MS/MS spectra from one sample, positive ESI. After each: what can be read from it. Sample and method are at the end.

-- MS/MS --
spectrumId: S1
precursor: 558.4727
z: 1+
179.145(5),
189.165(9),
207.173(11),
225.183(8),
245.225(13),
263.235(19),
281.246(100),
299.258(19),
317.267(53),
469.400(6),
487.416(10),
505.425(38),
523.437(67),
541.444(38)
Peaks explained: 523.437 C32H59O5+, 281.246 C18H33O2+. Ion formula probably C32H64NO6+. Confidence 0.89. Eluted at 1.8 min.

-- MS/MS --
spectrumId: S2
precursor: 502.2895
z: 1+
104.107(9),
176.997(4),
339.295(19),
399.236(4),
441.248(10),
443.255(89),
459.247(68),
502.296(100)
Peaks explained: 459.247 C21H41NaO7P+, 443.255 C23H40O6P+. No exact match. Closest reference: LPE 18:0 ([M+Na]+ 504.3061), shifted by -2.0157 (-H2). 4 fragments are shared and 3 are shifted. Likely C23H46NO7P, observed as [M+Na]+. Suggests two fewer hydrogens (one more ring or double bond). The scaffold is a hypothesis. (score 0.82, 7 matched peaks). Eluted at 1.8 min.

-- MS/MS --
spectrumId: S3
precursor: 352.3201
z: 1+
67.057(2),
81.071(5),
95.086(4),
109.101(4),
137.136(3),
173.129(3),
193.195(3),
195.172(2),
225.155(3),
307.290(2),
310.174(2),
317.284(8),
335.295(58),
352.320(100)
Ion formula C22H42NO2+; adduct and structure open. Confidence 0.99. Eluted at 2.1 min.

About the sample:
Source given for the study: Homo sapiens
Study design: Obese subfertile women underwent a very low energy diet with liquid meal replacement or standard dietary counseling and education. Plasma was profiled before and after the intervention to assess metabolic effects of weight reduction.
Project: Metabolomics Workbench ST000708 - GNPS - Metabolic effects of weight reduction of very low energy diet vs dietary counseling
